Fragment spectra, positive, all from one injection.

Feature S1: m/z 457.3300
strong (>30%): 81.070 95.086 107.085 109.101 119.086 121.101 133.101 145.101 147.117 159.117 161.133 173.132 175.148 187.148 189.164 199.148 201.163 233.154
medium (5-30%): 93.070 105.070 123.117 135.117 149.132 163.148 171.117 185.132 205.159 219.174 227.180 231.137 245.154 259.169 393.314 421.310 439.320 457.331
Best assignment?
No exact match. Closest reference: Platanic acid, CC(=O)C1CCC2(C(=O)O)CCC3(C)C(CCC4C5(C)CCC(O)C(C)(C)C5CCC43C)C12 ([M+H]+ 459.3469), shifted by -2.0157 (-H2). That gives C29H44O4 ([M+H]+). Suggests two fewer hydrogens (one more ring or double bond). The scaffold is a hypothesis. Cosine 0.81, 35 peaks. Retention time: 5.0 min.
Peaks:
m/z 457.331 C29H45O4+ (precursor)
m/z 439.320 C29H43O3+ (H2O lost)
m/z 421.310 C29H41O2+ (2 H2O lost)
m/z 393.314 C28H41O+ (CH2O2 + H2O lost)
m/z 233.154 C15H21O2+
m/z 231.137 C15H19O2+
m/z 205.159 C14H21O+
m/z 201.163 C15H21+
m/z 199.148 C15H19+
m/z 189.164 C14H21+
m/z 187.148 C14H19+
m/z 185.132 C14H17+
m/z 175.148 C13H19+
m/z 173.132 C13H17+
m/z 171.117 C13H15+
m/z 163.148 C12H19+
m/z 161.133 C12H17+
m/z 159.117 C12H15+
m/z 149.132 C11H17+
m/z 147.117 C11H15+
m/z 145.101 C11H13+
m/z 135.117 C10H15+
m/z 133.101 C10H13+
m/z 123.117 C9H15+
m/z 121.101 C9H13+
m/z 119.086 C9H11+
m/z 109.101 C8H13+
m/z 107.085 C8H11+
m/z 105.070 C8H9+
m/z 95.086 C7H11+
m/z 93.070 C7H9+
m/z 81.070 C6H9+

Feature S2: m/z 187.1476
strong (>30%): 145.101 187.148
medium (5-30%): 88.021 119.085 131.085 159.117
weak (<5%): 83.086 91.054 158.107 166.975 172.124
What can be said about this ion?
The ion is C14H19+. Retention time: 5.0 min.
Peaks:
m/z 187.148 C14H19+ (precursor)
m/z 159.117 C12H15+ (C2H4 lost)
m/z 145.101 C11H13+ (C3H6 lost)
m/z 131.085 C10H11+ (C4H8 lost)
m/z 119.085 C9H11+ (C5H8 lost)
m/z 83.086 C6H11+

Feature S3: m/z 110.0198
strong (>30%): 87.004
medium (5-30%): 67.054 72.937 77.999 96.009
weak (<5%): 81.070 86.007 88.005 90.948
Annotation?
Unknown. Retention time: 5.0 min.

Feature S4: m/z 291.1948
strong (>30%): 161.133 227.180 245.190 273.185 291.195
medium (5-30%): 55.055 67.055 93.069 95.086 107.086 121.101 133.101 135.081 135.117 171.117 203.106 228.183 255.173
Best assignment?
C18H27O3+; most likely C18H26O3 as [M+H]+. No structure assigned. Retention time: 5.1 min.
Peaks:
m/z 291.195 C18H27O3+ (precursor)
m/z 273.185 C18H25O2+ (H2O lost)
m/z 255.173 C18H23O+ (2 H2O lost)
m/z 245.190 C17H25O+ (CH2O2 lost)
m/z 227.180 C17H23+ (CH2O2 + H2O lost)
m/z 203.106 C13H15O2+ (C5H12O lost)
m/z 171.117 C13H15+
m/z 161.133 C12H17+
m/z 135.117 C10H15+
m/z 135.081 C9H11O+
m/z 133.101 C10H13+
m/z 121.101 C9H13+
m/z 107.086 C8H11+
m/z 95.086 C7H11+
m/z 93.069 C7H9+
m/z 67.055 C5H7+
m/z 55.055 C4H7+

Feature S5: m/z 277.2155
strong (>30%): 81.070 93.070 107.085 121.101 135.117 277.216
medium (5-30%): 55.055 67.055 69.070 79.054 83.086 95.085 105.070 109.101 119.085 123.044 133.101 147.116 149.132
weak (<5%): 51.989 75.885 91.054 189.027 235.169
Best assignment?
The ion is C18H29O2+. Class: Fatty Acyls. Retention time: 5.1 min.
Peaks:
m/z 277.216 C18H29O2+ (precursor)
m/z 235.169 C15H23O2+ (C3H6 lost)
m/z 149.132 C11H17+
m/z 147.116 C11H15+
m/z 135.117 C10H15+
m/z 133.101 C10H13+
m/z 123.044 C7H7O2+
m/z 121.101 C9H13+
m/z 119.085 C9H11+
m/z 109.101 C8H13+
m/z 107.085 C8H11+
m/z 105.070 C8H9+
m/z 95.085 C7H11+
m/z 93.070 C7H9+
m/z 91.054 C7H7+
m/z 83.086 C6H11+
m/z 81.070 C6H9+
m/z 79.054 C6H7+
m/z 69.070 C5H9+
m/z 67.055 C5H7+
m/z 55.055 C4H7+

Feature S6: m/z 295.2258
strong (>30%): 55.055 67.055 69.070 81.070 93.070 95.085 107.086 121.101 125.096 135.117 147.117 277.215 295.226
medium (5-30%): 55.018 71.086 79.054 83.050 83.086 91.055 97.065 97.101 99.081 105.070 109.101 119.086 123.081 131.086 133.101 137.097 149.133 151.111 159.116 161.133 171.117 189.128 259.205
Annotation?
The ion is C18H31O3+. Retention time: 5.1 min.
Peaks:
m/z 295.226 C18H31O3+ (precursor)
m/z 277.215 C18H29O2+ (H2O lost)
m/z 259.205 C18H27O+ (2 H2O lost)
m/z 159.116 C12H15+
m/z 151.111 C10H15O+
m/z 149.133 C11H17+
m/z 147.117 C11H15+
m/z 137.097 C9H13O+
m/z 135.117 C10H15+
m/z 133.101 C10H13+
m/z 131.086 C10H11+
m/z 125.096 C8H13O+
m/z 123.081 C8H11O+
m/z 121.101 C9H13+
m/z 119.086 C9H11+
m/z 109.101 C8H13+
m/z 107.086 C8H11+
m/z 105.070 C8H9+
m/z 99.081 C6H11O+
m/z 97.101 C7H13+
m/z 97.065 C6H9O+
m/z 95.085 C7H11+
m/z 93.070 C7H9+
m/z 91.055 C7H7+
m/z 83.086 C6H11+
m/z 83.050 C5H7O+
m/z 81.070 C6H9+
m/z 79.054 C6H7+
m/z 71.086 C5H11+
m/z 69.070 C5H9+
m/z 67.055 C5H7+
m/z 55.055 C4H7+
m/z 55.018 C3H3O+

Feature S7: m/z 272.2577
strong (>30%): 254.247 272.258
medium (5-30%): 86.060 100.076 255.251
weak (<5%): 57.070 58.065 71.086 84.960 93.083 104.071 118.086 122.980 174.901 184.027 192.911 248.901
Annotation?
C16H34NO2+; most likely C16H33NO2 as [M+H]+. No structure assigned. Retention time: 5.2 min.
Peaks:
m/z 272.258 C16H34NO2+ (precursor)
m/z 254.247 C16H32NO+ (H2O lost)
m/z 100.076 C5H10NO+
m/z 86.060 C4H8NO+
m/z 57.070 C4H9+
Possible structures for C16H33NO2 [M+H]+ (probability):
CCCCCCCCCCCCN1CCOC(O)C1 (in silico) 0.11
something else 0.89

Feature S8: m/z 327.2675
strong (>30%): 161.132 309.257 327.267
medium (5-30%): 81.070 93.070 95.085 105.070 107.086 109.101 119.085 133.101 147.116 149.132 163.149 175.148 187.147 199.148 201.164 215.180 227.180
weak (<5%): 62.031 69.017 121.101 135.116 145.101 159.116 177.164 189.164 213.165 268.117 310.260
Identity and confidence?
The ion is C23H35O+. Class: Steroids and steroid derivatives. Retention time: 5.2 min.
Peaks:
m/z 327.267 C23H35O+ (precursor)
m/z 309.257 C23H33+ (H2O lost)
m/z 215.180 C16H23+
m/z 201.164 C15H21+
m/z 199.148 C15H19+
m/z 189.164 C14H21+
m/z 187.147 C14H19+
m/z 177.164 C13H21+
m/z 175.148 C13H19+
m/z 163.149 C12H19+
m/z 161.132 C12H17+
m/z 159.116 C12H15+
m/z 149.132 C11H17+
m/z 147.116 C11H15+
m/z 145.101 C11H13+
m/z 135.116 C10H15+
m/z 133.101 C10H13+
m/z 121.101 C9H13+
m/z 119.085 C9H11+
m/z 109.101 C8H13+
m/z 107.086 C8H11+
m/z 105.070 C8H9+
m/z 95.085 C7H11+
m/z 93.070 C7H9+
m/z 81.070 C6H9+
Possible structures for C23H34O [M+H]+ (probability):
C=C1C=CCC23CCC4C(CCC5CC(O)CCC54C)C2CCC13 0.07
C#CC(C)C1CCC2C3CC=C4CC(O)CCC4(C)C3CCC12C 0.06
CC1CC(O)CC2CCC3=C4CCC5CCCCC5C4=CCC3C12 0.03
something else 0.84

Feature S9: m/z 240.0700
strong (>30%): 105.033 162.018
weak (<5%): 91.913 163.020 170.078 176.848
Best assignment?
No annotation. Retention time: 5.2 min.

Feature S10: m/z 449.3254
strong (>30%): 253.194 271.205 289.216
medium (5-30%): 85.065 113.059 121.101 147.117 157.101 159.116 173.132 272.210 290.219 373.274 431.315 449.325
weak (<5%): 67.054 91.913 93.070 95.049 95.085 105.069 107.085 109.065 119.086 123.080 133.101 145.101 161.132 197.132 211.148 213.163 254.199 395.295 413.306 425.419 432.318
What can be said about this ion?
The ion is C27H45O5+. Class: Steroids and steroid derivatives. Retention time: 5.2 min.
Peaks:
m/z 449.325 C27H45O5+ (precursor)
m/z 431.315 C27H43O4+ (H2O lost)
m/z 373.274 C24H37O3+ (C3H8O2 lost)
m/z 289.216 C19H29O2+
m/z 271.205 C19H27O+
m/z 173.132 C13H17+
m/z 159.116 C12H15+
m/z 157.101 C12H13+
m/z 147.117 C11H15+
m/z 121.101 C9H13+
m/z 113.059 C6H9O2+
m/z 85.065 C5H9O+
m/z 67.054 C5H7+

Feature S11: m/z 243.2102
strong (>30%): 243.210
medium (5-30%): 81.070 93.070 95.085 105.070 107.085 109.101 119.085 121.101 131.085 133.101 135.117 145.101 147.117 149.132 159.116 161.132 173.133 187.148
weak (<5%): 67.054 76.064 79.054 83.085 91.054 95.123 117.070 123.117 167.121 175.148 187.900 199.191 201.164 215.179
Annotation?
The ion is C18H27+. Retention time: 5.3 min.
Peaks:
m/z 243.210 C18H27+ (precursor)
m/z 215.179 C16H23+ (C2H4 lost)
m/z 201.164 C15H21+ (C3H6 lost)
m/z 187.148 C14H19+ (C4H8 lost)
m/z 175.148 C13H19+ (C5H8 lost)
m/z 173.133 C13H17+ (C5H10 lost)
m/z 161.132 C12H17+ (C6H10 lost)
m/z 159.116 C12H15+ (C6H12 lost)
m/z 149.132 C11H17+ (C7H10 lost)
m/z 147.117 C11H15+ (C7H12 lost)
m/z 145.101 C11H13+ (C7H14 lost)
m/z 135.117 C10H15+
m/z 133.101 C10H13+
m/z 131.085 C10H11+
m/z 123.117 C9H15+
m/z 121.101 C9H13+
m/z 119.085 C9H11+
m/z 117.070 C9H9+
m/z 109.101 C8H13+
m/z 107.085 C8H11+
m/z 105.070 C8H9+
m/z 95.085 C7H11+
m/z 93.070 C7H9+
m/z 91.054 C7H7+
m/z 83.085 C6H11+
m/z 81.070 C6H9+
m/z 79.054 C6H7+
m/z 67.054 C5H7+
Possible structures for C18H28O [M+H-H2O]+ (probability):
CCC=CCC=CCC=CC=CC(O)CC=CCC (in silico) 0.04
CCC=CCC=CC=CC(O)CC=CCC=CCC (in silico) 0.03
CCC=CCC=CCC=CCC=CC=CC(O)CC (in silico) 0.03
something else 0.90

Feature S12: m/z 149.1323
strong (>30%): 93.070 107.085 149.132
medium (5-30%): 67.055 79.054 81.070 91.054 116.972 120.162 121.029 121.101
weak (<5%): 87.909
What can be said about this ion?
The ion is C11H17+. Retention time: 5.4 min.
Peaks:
m/z 149.132 C11H17+ (precursor)
m/z 121.101 C9H13+ (C2H4 lost)
m/z 107.085 C8H11+ (C3H6 lost)
m/z 93.070 C7H9+ (C4H8 lost)
m/z 91.054 C7H7+ (C4H10 lost)
m/z 81.070 C6H9+ (C5H8 lost)
m/z 79.054 C6H7+ (C5H10 lost)
m/z 67.055 C5H7+ (C6H10 lost)

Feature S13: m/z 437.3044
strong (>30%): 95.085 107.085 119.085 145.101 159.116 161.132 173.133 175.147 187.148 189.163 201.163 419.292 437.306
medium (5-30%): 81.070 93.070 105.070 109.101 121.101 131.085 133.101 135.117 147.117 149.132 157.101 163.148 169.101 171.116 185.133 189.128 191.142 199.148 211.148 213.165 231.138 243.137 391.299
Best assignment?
The ion is C29H41O3+. Retention time: 5.4 min.
Peaks:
m/z 437.306 C29H41O3+ (precursor)
m/z 391.299 C28H39O+ (CH2O2 lost)
m/z 243.137 C16H19O2+
m/z 231.138 C15H19O2+
m/z 213.165 C16H21+
m/z 211.148 C16H19+
m/z 201.163 C15H21+
m/z 199.148 C15H19+
m/z 191.142 C13H19O+
m/z 189.163 C14H21+
m/z 189.128 C13H17O+
m/z 187.148 C14H19+
m/z 185.133 C14H17+
m/z 175.147 C13H19+
m/z 173.133 C13H17+
m/z 171.116 C13H15+
m/z 169.101 C13H13+
m/z 163.148 C12H19+
m/z 161.132 C12H17+
m/z 159.116 C12H15+
m/z 157.101 C12H13+
m/z 149.132 C11H17+
m/z 147.117 C11H15+
m/z 145.101 C11H13+
m/z 135.117 C10H15+
m/z 133.101 C10H13+
m/z 131.085 C10H11+
m/z 121.101 C9H13+
m/z 119.085 C9H11+
m/z 109.101 C8H13+
m/z 107.085 C8H11+
m/z 105.070 C8H9+
m/z 95.085 C7H11+
m/z 93.070 C7H9+
m/z 81.070 C6H9+

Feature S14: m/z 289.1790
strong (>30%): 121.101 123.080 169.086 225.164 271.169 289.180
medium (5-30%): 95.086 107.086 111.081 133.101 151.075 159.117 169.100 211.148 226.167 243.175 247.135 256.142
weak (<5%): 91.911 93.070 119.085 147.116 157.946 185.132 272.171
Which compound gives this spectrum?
The ion is C18H25O3+. Retention time: 5.4 min.
Peaks:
m/z 289.180 C18H25O3+ (precursor)
m/z 271.169 C18H23O2+ (H2O lost)
m/z 243.175 C17H23O+ (CH2O2 lost)
m/z 225.164 C17H21+ (CH2O2 + H2O lost)
m/z 211.148 C16H19+ (C2H6O3 lost)
m/z 169.100 C13H13+
m/z 169.086 C9H13O3+
m/z 159.117 C12H15+
m/z 151.075 C9H11O2+
m/z 147.116 C11H15+
m/z 133.101 C10H13+
m/z 123.080 C8H11O+
m/z 121.101 C9H13+
m/z 119.085 C9H11+
m/z 111.081 C7H11O+
m/z 107.086 C8H11+
m/z 95.086 C7H11+

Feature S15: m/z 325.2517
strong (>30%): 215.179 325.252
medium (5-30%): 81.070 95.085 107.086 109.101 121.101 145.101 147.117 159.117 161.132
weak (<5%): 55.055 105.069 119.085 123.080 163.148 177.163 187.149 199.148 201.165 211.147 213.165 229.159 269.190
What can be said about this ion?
The ion is C23H33O+. Retention time: 5.4 min.
Peaks:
m/z 325.252 C23H33O+ (precursor)
m/z 215.179 C16H23+
m/z 201.165 C15H21+
m/z 161.132 C12H17+
m/z 159.117 C12H15+
m/z 147.117 C11H15+
m/z 145.101 C11H13+
m/z 121.101 C9H13+
m/z 119.085 C9H11+
m/z 109.101 C8H13+
m/z 107.086 C8H11+
m/z 105.069 C8H9+
m/z 95.085 C7H11+
m/z 81.070 C6H9+

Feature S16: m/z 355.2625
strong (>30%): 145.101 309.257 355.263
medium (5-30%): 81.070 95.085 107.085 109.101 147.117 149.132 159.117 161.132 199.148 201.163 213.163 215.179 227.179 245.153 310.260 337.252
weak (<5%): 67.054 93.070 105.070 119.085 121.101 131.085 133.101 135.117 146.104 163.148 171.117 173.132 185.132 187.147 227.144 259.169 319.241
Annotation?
The ion is C24H35O2+. Class: Steroids and steroid derivatives. Retention time: 5.4 min.
Peaks:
m/z 355.263 C24H35O2+ (precursor)
m/z 337.252 C24H33O+ (H2O lost)
m/z 309.257 C23H33+ (CH2O2 lost)
m/z 259.169 C17H23O2+ (C7H12 lost)
m/z 245.153 C16H21O2+
m/z 227.179 C17H23+
m/z 215.179 C16H23+
m/z 213.163 C16H21+
m/z 201.163 C15H21+
m/z 199.148 C15H19+
m/z 163.148 C12H19+
m/z 161.132 C12H17+
m/z 159.117 C12H15+
m/z 149.132 C11H17+
m/z 147.117 C11H15+
m/z 145.101 C11H13+
m/z 133.101 C10H13+
m/z 121.101 C9H13+
m/z 109.101 C8H13+
m/z 107.085 C8H11+
m/z 95.085 C7H11+
m/z 93.070 C7H9+
m/z 81.070 C6H9+

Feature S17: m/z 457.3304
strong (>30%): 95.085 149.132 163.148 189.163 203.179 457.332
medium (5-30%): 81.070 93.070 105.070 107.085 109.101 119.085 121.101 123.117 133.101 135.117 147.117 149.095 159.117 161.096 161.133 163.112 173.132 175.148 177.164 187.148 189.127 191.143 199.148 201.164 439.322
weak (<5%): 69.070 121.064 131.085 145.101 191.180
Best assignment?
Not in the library, but it fragments like 3-Hydroxy-11-ursen-28,13-olide (CC1CCC23CCC4(C)C5(C)CCC6C(C)(C)C(O)CCC6(C)C5C=CC4(OC2=O)C3C1C) offset by +1.9793 = +O -CH2. That gives C29H44O4 ([M+H]+). The scaffold is a hypothesis. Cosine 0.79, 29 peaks. Retention time: 5.6 min.
Peaks:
m/z 457.332 C29H45O4+ (precursor)
m/z 203.179 C15H23+
m/z 201.164 C15H21+
m/z 191.180 C14H23+
m/z 191.143 C13H19O+
m/z 189.163 C14H21+
m/z 189.127 C13H17O+
m/z 187.148 C14H19+
m/z 177.164 C13H21+
m/z 175.148 C13H19+
m/z 173.132 C13H17+
m/z 163.148 C12H19+
m/z 163.112 C11H15O+
m/z 161.133 C12H17+
m/z 161.096 C11H13O+
m/z 159.117 C12H15+
m/z 149.132 C11H17+
m/z 149.095 C10H13O+
m/z 147.117 C11H15+
m/z 145.101 C11H13+
m/z 135.117 C10H15+
m/z 133.101 C10H13+
m/z 131.085 C10H11+
m/z 123.117 C9H15+
m/z 121.101 C9H13+
m/z 121.064 C8H9O+
m/z 119.085 C9H11+
m/z 109.101 C8H13+
m/z 107.085 C8H11+
m/z 105.070 C8H9+
m/z 95.085 C7H11+
m/z 93.070 C7H9+
m/z 81.070 C6H9+

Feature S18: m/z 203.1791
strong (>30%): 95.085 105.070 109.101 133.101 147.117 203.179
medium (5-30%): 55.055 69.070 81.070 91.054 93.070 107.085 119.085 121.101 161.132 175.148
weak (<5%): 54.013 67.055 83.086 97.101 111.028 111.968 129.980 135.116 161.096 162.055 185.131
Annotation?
The ion is C15H23+. Retention time: 5.6 min.
Peaks:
m/z 203.179 C15H23+ (precursor)
m/z 175.148 C13H19+ (C2H4 lost)
m/z 161.132 C12H17+ (C3H6 lost)
m/z 147.117 C11H15+ (C4H8 lost)
m/z 135.116 C10H15+ (C5H8 lost)
m/z 133.101 C10H13+ (C5H10 lost)
m/z 121.101 C9H13+ (C6H10 lost)
m/z 119.085 C9H11+ (C6H12 lost)
m/z 109.101 C8H13+ (C7H10 lost)
m/z 107.085 C8H11+ (C7H12 lost)
m/z 105.070 C8H9+ (C7H14 lost)
m/z 97.101 C7H13+
m/z 95.085 C7H11+
m/z 93.070 C7H9+
m/z 91.054 C7H7+
m/z 83.086 C6H11+
m/z 81.070 C6H9+
m/z 69.070 C5H9+
m/z 67.055 C5H7+
m/z 55.055 C4H7+

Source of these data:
Organism: Mus musculus
Instrument: Q Exactive
Study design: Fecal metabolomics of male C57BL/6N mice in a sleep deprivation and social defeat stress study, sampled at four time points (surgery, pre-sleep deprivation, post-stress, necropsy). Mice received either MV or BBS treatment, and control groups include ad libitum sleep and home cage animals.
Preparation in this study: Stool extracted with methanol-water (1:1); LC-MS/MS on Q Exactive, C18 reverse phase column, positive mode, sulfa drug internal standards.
Extract: methanol-water (1:1)
Latitude and longitude as deposited: 42.06 N, 87.67 W
Method: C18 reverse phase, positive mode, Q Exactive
Material: stool
Strain: C57BL/6N
Sleep: ad libitum
Time: pre sleep deprivation
Treatment: MV
Dataset: ONR Primary - Stool
Keywords: sleep, GNPS, ONR, Stool, Metabolomics
